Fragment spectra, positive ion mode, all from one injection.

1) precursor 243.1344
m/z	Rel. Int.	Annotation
84.0445	74	C4H6NO+
86.0965	100	C5H12N+
129.0657	18	C5H9N2O2+
132.1018	64	C6H14NO2+
141.0655	6	C6H9N2O2+
197.1283	81	C10H17N2O2+ loss of CH2O2
225.1232	3
243.1344	15	C11H19N2O4+ precursor
Assignment: Ion C11H19N2O4+, likely [M+H]+ of C11H18N2O4; structure open. Class: Carboxylic acids and derivatives. Retention 2.2 min.
Ranked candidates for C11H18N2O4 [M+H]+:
3-(5-butan-2-yl-3,6-dioxopiperazin-2-yl)propanoic acid, CCC(C)C1NC(=O)C(CCC(=O)O)NC1=O 7%
PyroglutamylIsoleucine, CCC(C)C(NC(=O)C1CCC(=O)N1)C(=O)O 6%
Pyroglutamylleucine, CC(C)CC(NC(=O)C1CCC(=O)N1)C(=O)O 5%
other 82%

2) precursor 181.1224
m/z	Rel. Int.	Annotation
79.0544	5	C6H7+
81.0702	5	C6H9+
83.0493	34	C5H7O+ loss of C6H10O
93.0700	5	C7H9+ loss of C4H8O2
95.0492	10	C6H7O+ loss of C5H10O
97.0648	19	C6H9O+ loss of C5H8O
107.0857	5	C8H11+ loss of C3H6O2
111.9683	12
121.1012	16
125.0597	100	C7H9O2+ loss of C4H8
135.1169	5	C10H15+ loss of CH2O2
145.1013	9	C11H13+ loss of 2 H2O
163.1118	91	C11H15O+ loss of H2O
181.1221	42	C11H17O2+ precursor
Assignment: Ion formula C11H17O2+; adduct and structure open. Retention 2.5 min.

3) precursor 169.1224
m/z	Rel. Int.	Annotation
81.0700	4
83.0858	3
86.9559	3
86.9641	2
109.0650	3
109.1012	58	C8H13+ loss of C2H4O2
111.0805	93	C7H11O+ loss of C3H6O
123.1167	2
127.1117	100	C8H15O+ loss of C2H2O
128.0194	4
130.0652	7
151.1119	4
158.0602	2
169.1223	25	C10H17O2+ precursor
Assignment: Ion formula C10H17O2+; adduct and structure open. Retention 2.6 min.

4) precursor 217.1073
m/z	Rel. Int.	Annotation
83.0493	14	C5H7O+
89.0234	3
89.0599	12	C4H9O2+
101.0596	10	C5H9O2+
111.0441	64	C6H7O2+
127.0756	4
129.0546	15	C6H9O3+ loss of C4H8O2
135.1169	4
147.0553	4
155.0703	100	C8H11O3+ loss of C2H6O2
158.0602	3
173.0809	83	C8H13O4+ loss of C2H4O
199.0964	9	C10H15O4+ loss of H2O
217.1070	75	C10H17O5+ precursor
Assignment: Ion formula C10H17O5+; adduct and structure open. Retention 2.6 min.

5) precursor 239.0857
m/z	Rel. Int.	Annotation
80.0496	2	C5H6N+
89.0597	1
97.0107	1	C5H5S+
133.0881	1
134.0962	1	C9H12N+
152.0529	1	C8H10NS+ loss of C3H5NO2
161.1075	7	C10H13N2+ loss of CH2O2S
162.1151	13	C10H14N2+•
166.0685	24	C9H12NS+ loss of C2H3NO2
167.0638	8	C8H11N2S+ loss of C3H4O2
178.0685	2	C10H12NS+ loss of CH3NO2
195.0949	17	C10H15N2S+ loss of CO2
222.0400	1
239.0852	100	C11H15N2O2S+ precursor
Assignment: Ion formula C11H15N2O2S+; adduct and structure open. Retention 2.6 min.

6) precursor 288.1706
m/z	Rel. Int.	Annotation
86.0965	100	C5H12N+
97.0398	2
118.0653	5	C8H8N+
130.0652	33	C9H8N+
131.1179	28	C6H15N2O+
141.1019	3
157.0760	31	C10H9N2+
158.0601	29	C10H8NO+
169.0758	4	C11H9N2+
175.0869	9	C10H11N2O+
214.0958	2
225.1386	22	C15H17N2+ loss of CH5NO2
242.1650	62	C15H20N3+ loss of CH2O2
270.1601	62	C16H20N3O+ loss of H2O
Assignment: Ion C16H22N3O2+, likely [M+H]+ of C16H21N3O2; structure open. Retention 2.6 min.

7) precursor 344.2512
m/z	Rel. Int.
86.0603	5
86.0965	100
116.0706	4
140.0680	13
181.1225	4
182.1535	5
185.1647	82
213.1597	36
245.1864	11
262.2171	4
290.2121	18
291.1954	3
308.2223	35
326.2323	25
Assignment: Unassigned. Retention 2.6 min.

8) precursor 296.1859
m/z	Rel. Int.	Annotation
110.0963	4
154.0866	3
232.1699	3
234.1855	8	C15H24NO+ loss of CH2O3
250.1802	24	C15H24NO2+ loss of CH2O2
260.1646	2
278.1751	100	C16H24NO3+ loss of H2O
296.1855	24	C16H26NO4+ precursor
Assignment: Ion formula C16H26NO4+; adduct and structure open. Retention 2.7 min.
Ranked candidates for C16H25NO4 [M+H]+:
CC(C)C1C(O)OC(=O)C1C1CCC2CN(C)C(=O)C21C 8%
CCCCCCCC1C(C(=O)O)=C(C)NC(C)=C1C(=O)O 6%
other 86%

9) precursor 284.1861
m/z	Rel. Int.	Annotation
110.0601	9	C6H8NO+
122.0601	10	C7H8NO+
124.0758	10	C7H10NO+
150.0912	6	C9H12NO+
189.1277	6	C13H17O+ loss of C2H9NO3
206.1537	11	C13H20NO+ loss of C2H6O3
234.1491	25	C14H20NO2+ loss of CH6O2
242.9938	6
248.1649	9	C15H22NO2+ loss of 2 H2O
252.1592	10	C14H22NO3+ loss of CH4O
256.1909	9	C14H26NO3+ loss of CO
261.0054	7
266.1752	100	C15H24NO3+ loss of H2O
284.1856	56	C15H26NO4+ precursor
Assignment: Ion formula C15H26NO4+; adduct and structure open. Retention 2.8 min.

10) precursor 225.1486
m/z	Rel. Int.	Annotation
99.0440	55	C5H7O2+
107.0854	26	C8H11+
109.0647	30	C7H9O+
121.1011	22
123.0803	47	C8H11O+
141.0910	32	C8H13O2+ loss of C5H8O
149.0961	83	C10H13O+ loss of C3H8O2
151.0750	23	C9H11O2+ loss of C4H10O
161.1323	19	C12H17+ loss of CH2O2 + H2O
167.1068	21	C10H15O2+ loss of C3H6O
183.1380	22	C11H19O2+ loss of C2H2O
189.1273	67	C13H17O+ loss of 2 H2O
207.1379	100	C13H19O2+ loss of H2O
225.1484	22	C13H21O3+ precursor
Assignment: Ion C13H21O3+, likely [M+H]+ of C13H20O3; structure open. Retention 2.9 min.

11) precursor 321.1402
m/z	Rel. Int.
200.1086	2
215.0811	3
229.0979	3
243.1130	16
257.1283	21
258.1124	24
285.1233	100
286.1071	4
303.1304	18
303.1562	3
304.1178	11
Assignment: No annotation. Retention 2.9 min.

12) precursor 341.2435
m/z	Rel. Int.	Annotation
136.0754	3
164.0710	3
236.1646	9	C14H22NO2+
246.1487	8	C15H20NO2+ loss of C3H13NO2
264.1600	7	C15H22NO3+ loss of C3H11NO
288.1965	5	C18H26NO2+ loss of 2 H2O + NH3
289.0281	3
305.2216	14	C18H29N2O2+ loss of 2 H2O
306.2064	94	C18H28NO3+ loss of H2O + NH3
323.2326	100	C18H31N2O3+ loss of H2O
Assignment: Ion formula C18H33N2O4+; adduct and structure open. Retention 2.9 min.

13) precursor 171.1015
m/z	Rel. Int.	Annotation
79.0544	24	C6H7+ loss of C3H8O3
81.0700	20	C6H9+ loss of C3H6O3
83.0494	8	C5H7O+ loss of C4H8O2
83.0856	56	C6H11+ loss of C3H4O3
88.9527	30
89.0712	14
93.0698	7	C7H9+ loss of C2H6O3
97.1012	100	C7H13+ loss of C2H2O3
100.1119	9
107.0855	22	C8H11+ loss of CH2O2 + H2O
111.0803	16	C7H11O+ loss of C2H4O2
125.0959	31	C8H13O+ loss of CH2O2
139.0751	6	C8H11O2+ loss of CH4O
148.0182	5
Assignment: Ion formula C9H15O3+; adduct and structure open. Retention 2.9 min.

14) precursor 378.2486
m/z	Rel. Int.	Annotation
81.0701	20	C6H9+
93.0698	20	C7H9+
95.0492	32	C6H7O+
95.0857	18	C7H11+
97.0650	19	C6H9O+
107.0857	21	C8H11+
109.1012	20	C8H13+
135.0803	41	C9H11O+
153.0911	31	C9H13O2+
173.1177	32	C9H17O3+
271.1701	21
289.1801	100	C18H25O3+ loss of H11NO4
307.1902	86	C18H27O4+ loss of H9NO3
325.1991	30
Assignment: Ion C18H36NO7+, likely [M+NH4]+ of C18H32O7; structure open. Retention 3.0 min.

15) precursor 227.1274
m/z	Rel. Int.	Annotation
83.0857	16	C6H11+
91.0541	24	C7H7+
93.0700	13	C7H9+
95.0491	33	C6H7O+
107.0855	46	C8H11+
109.0647	25	C7H9O+
111.0804	93	C7H11O+
125.0959	13	C8H13O+
135.0801	16	C9H11O+ loss of C3H8O3
149.0958	12	C10H13O+ loss of C2H6O3
153.0909	69	C9H13O2+ loss of C3H6O2
169.0859	100	C9H13O3+ loss of C3H6O
185.1170	24	C10H17O3+ loss of C2H2O
195.1014	66	C11H15O3+ loss of CH4O
Assignment: Ion C12H19O4+, likely [M+H]+ of C12H18O4; structure open. Class: Keto acids and derivatives. Retention 3.0 min.

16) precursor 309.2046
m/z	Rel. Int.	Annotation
79.0544	46	C6H7+
81.0700	54	C6H9+
93.0699	48	C7H9+
95.0856	46	C7H11+
97.1012	73	C7H13+
107.0855	74	C8H11+
109.1011	44	C8H13+
119.0856	39	C9H11+
125.0960	80	C8H13O+
135.0803	54	C9H11O+
137.0960	64	C9H13O+
189.1120	63	C9H17O4+
273.1844	83	C18H25O2+ loss of 2 H2O
291.1952	100	C18H27O3+ loss of H2O
Assignment: Ion formula C18H29O4+; adduct and structure open. Retention 3.0 min.

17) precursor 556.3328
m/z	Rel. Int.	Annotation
75.0443	24	C3H7O2+
81.0700	5	C6H9+
85.0286	43	C4H5O2+
91.0391	48	C3H7O3+
93.0546	100	C3H9O3+
97.0284	26	C5H5O2+
127.0391	40	C6H7O3+
135.1167	6	C10H15+
145.0495	55	C6H9O4+
163.0600	83	C6H11O5+
195.1376	19	C12H19O2+
249.1846	17	C16H25O2+
255.1066	29	C9H19O8+
267.1956	17	C16H27O3+
Assignment: Ion C25H50NO12+, likely [M+NH4]+ of C25H46O12; structure open. Retention 3.0 min.

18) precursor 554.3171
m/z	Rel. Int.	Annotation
75.0442	19	C3H7O2+
85.0285	46	C4H5O2+
91.0390	46	C3H7O3+
91.0542	10	C7H7+
93.0546	100	C3H9O3+
97.0284	25	C5H5O2+
119.0856	23	C9H11+
127.0389	31	C6H7O3+
145.0495	49	C6H9O4+
147.0804	22	C10H11O+
163.0601	72	C6H11O5+
165.0909	18	C10H13O2+
247.1693	30	C16H23O2+
255.1075	27	C9H19O8+
Assignment: Ion C25H48NO12+, likely [M+NH4]+ of C25H44O12; structure open. Retention 3.0 min.

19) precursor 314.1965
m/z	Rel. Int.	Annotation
79.0544	100	C6H7+
81.0700	66	C6H9+
91.0543	83	C7H7+
93.0699	93	C7H9+
95.0491	73	C6H7O+
95.0856	76	C7H11+
105.0699	74	C8H9+
109.0647	86	C7H9O+
113.0596	89	C6H9O2+
119.0854	79	C9H11+
123.0804	98	C8H11O+
129.0697	69	C10H9+
131.0854	67	C10H11+
143.0852	89	C11H11+
Assignment: Ion C16H28NO5+, likely [M+NH4]+ of C16H24O5; structure open. Retention 3.1 min.

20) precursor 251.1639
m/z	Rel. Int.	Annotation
81.0700	35	C6H9+
91.0543	28	C7H7+
97.1011	52	C7H13+
105.0699	45	C8H9+
107.0854	32	C8H11+
117.0698	24	C9H9+
119.0854	24	C9H11+
125.0960	56	C8H13O+
131.0854	42	C10H11+
187.1482	25	C14H19+ loss of CH2O2 + H2O
189.1122	54
215.1431	22	C15H19O+ loss of 2 H2O
233.1535	100	C15H21O2+ loss of H2O
251.1628	22	C15H23O3+ precursor
Assignment: Ion formula C15H23O3+; adduct and structure open. Retention 3.1 min.

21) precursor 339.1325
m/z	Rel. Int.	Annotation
145.0497	2
217.0710	80	C10H12NNaO3+•
223.0642	4
241.0744	12
249.0761	2
259.0849	2
265.2630	2
270.1234	18	C15H19NaO3+•
270.1492	3
303.1269	7
311.1367	9	C16H20N2NaO3+ loss of CO
321.1360	8
321.1689	4
339.1328	100	C17H20N2NaO4+ precursor
Assignment: Ion formula C17H20N2NaO4+; adduct and structure open. Another ion of the same compound would help confirm this. Retention 3.1 min.

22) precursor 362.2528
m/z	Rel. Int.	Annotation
81.0700	39	C6H9+
97.1012	32	C7H13+
107.0854	35	C8H11+
109.1011	29	C8H13+
123.0803	55	C8H11O+
125.0960	42	C8H13O+
131.0856	27	C10H11+
137.0960	39	C9H13O+
189.1120	71	C9H17O4+
233.1536	57	C15H21O2+
251.1641	60	C15H23O3+
273.1848	59	C18H25O2+ loss of H11NO4
291.1954	100	C18H27O3+ loss of H9NO3
309.2058	36	C18H29O4+ loss of 2 H2O + NH3
Assignment: Ion C18H36NO6+, likely [M+NH4]+ of C18H32O6; structure open. Retention 3.1 min.
Ranked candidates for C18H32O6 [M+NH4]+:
FA 18:2+4O, CCC(O)C1CC(O)C(C=CC(O)CCCCCCCC(=O)O)O1 6%
delta14-10-PhytoF, CCC(O)C=CC1OC(C(O)CCCCCCCC(=O)O)CC1O 5%
delta14-9-PhytoF, CCC(O)C=CC(O)C1CC(O)C(CCCCCCCC(=O)O)O1 4%
delta10-13-PhytoF, CCC1OC(C(O)C=CC(O)CCCCCCCC(=O)O)CC1O 3%
other 82%

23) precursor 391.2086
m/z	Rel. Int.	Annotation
149.0233	29	C8H5O3+
167.0335	3	C8H7O4+
174.8649	1
189.0887	2	C10H14NaO2+
207.0998	1	C10H16NaO3+
216.1094	1
219.1000	2	C11H16NaO3+
257.1138	1	C14H18NaO3+
275.1249	2	C14H20NaO4+
315.1560	3	C17H24NaO4+ loss of C3H8O2
355.1862	2
373.1529	1
373.1981	24	C20H30NaO5+ loss of H2O
391.2085	100	C20H32NaO6+ precursor
Assignment: Ion C20H32NaO6+, likely [M+Na]+ of C20H32O6; structure open. Class: Fatty Acyls. Retention 3.1 min.

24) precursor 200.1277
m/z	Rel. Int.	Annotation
81.0700	16	C6H9+
91.0542	12	C7H7+
105.0699	6	C8H9+ loss of C2H9NO3
107.0491	11	C7H7O+ loss of C3H11NO2
109.0648	100	C7H9O+ loss of C3H9NO2
119.0855	10	C9H11+ loss of CH7NO3
123.0440	3
128.9506	10
135.9453	4
146.9613	5
147.0804	47	C10H11O+ loss of 2 H2O + NH3
158.9612	3
165.0910	30	C10H13O2+ loss of H2O + NH3
Assignment: Ion C10H18NO3+, likely [M+NH4]+ of C10H14O3; structure open. Retention 3.2 min.
Ranked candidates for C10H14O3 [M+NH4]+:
Mephenesin, Cc1ccccc1OCC(O)CO 30%
2-(4-oxopentyl)-2,3-dihydropyran-6-one, CC(=O)CCCC1CC=CC(=O)O1 3%
other 67%

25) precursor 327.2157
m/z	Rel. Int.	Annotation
79.0543	14	C6H7+
81.0700	22	C6H9+
95.0854	15	C7H11+
97.1012	18	C7H13+
107.0854	18	C8H11+
109.0645	16	C7H9O+
119.0855	15	C9H11+
123.0803	59	C8H11O+
125.0960	20	C8H13O+
149.0959	14	C10H13O+
219.1382	16
273.1847	45	C18H25O2+ loss of 3 H2O
291.1952	100	C18H27O3+ loss of 2 H2O
327.2132	42	C18H31O5+ precursor
Assignment: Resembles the [M+H-H2O]+ spectrum of FA 18:2;O3 (m/z 311.2217); the precursor differs by +O. Ion formula C18H31O5+. Treat the relationship as a lead only. Retention 3.2 min.

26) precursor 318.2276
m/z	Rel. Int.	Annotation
91.0542	45	C7H7+
93.0699	37	C7H9+
95.0491	47	C6H7O+
99.0804	41	C6H11O+
113.0596	59	C6H9O2+
119.0855	100	C9H11+
131.0854	34	C10H11+
137.0960	45	C9H13O+
143.0702	55	C7H11O3+
147.0804	76	C10H11O+
149.0961	34	C10H13O+
165.0910	78	C10H13O2+
247.1692	82	C16H23O2+ loss of H9NO3
265.1797	33	C16H25O3+ loss of 2 H2O + NH3
Assignment: Ion C16H32NO5+, likely [M+NH4]+ of C16H28O5; structure open. Retention 3.3 min.

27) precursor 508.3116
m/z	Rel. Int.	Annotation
81.0701	35	C6H9+
93.0697	19	C7H9+
95.0853	16	C7H11+
133.1010	24	C10H13+
140.0680	81
147.1169	17	C11H15+
149.1324	23	C11H17+
159.1168	19	C12H15+
177.1274	15	C12H17O+
195.1377	84	C12H19O2+
213.1486	42	C12H21O3+
257.1899	16	C18H25O+
275.2010	100	C18H27O2+
293.2114	36
Assignment: Ion C24H46NO10+, likely [M+NH4]+ of C24H42O10; structure open. Retention 3.3 min.

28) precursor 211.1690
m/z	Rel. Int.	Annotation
81.0700	20	C6H9+
83.0494	13	C5H7O+
93.0699	14	C7H9+
95.0855	35	C7H11+
107.0853	20	C8H11+
109.0647	16	C7H9O+
109.1012	100	C8H13+
119.0856	28
121.1010	16
133.1012	32	C10H13+ loss of C3H10O2
135.1167	93	C10H15+ loss of C3H8O2
137.0957	20	C9H13O+ loss of C4H10O
175.1481	37	C13H19+ loss of 2 H2O
193.1586	28	C13H21O+ loss of H2O
Assignment: Ion C13H23O2+, likely [M+H]+ of C13H22O2; structure open. Retention 3.3 min.

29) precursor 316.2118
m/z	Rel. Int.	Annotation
79.0544	47	C6H7+
81.0700	54	C6H9+
83.0492	52	C5H7O+
91.0542	58	C7H7+
101.0596	100	C5H9O2+
111.0440	84	C6H7O2+
119.0854	54	C9H11+
131.0854	82	C10H11+
133.1010	48	C10H13+
147.1167	67	C11H15+
157.1010	56	C12H13+
175.1111	58
177.0909	48
245.1535	54	C16H21O2+ loss of H9NO3
Assignment: Ion C16H30NO5+, likely [M+NH4]+ of C16H26O5; structure open. Retention 3.3 min.

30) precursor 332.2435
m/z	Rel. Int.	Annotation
81.0700	35	C6H9+
93.0699	24	C7H9+
95.0855	43	C7H11+
107.0855	37	C8H11+
133.1011	25	C10H13+
135.1167	52	C10H15+
145.1012	23	C11H13+
149.0963	23	C10H13O+
159.1017	38	C8H15O3+
163.1116	25	C11H15O+
181.1221	85	C11H17O2+
199.1326	28	C11H19O3+
261.1850	100	C17H25O2+ loss of H9NO3
279.1949	23	C17H27O3+ loss of 2 H2O + NH3
Assignment: Ion C17H34NO5+, likely [M+NH4]+ of C17H30O5; structure open. Retention 3.3 min.

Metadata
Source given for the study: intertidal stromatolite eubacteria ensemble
Instrument: Q Exactive
Preparation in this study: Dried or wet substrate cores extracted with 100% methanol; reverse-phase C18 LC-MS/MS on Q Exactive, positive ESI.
Setting: Middle of pool
Core depth: middle
Method: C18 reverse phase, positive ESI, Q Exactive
Extract: methanol (100%)
Material: stromatolite substrate core
Time: day 2
Project: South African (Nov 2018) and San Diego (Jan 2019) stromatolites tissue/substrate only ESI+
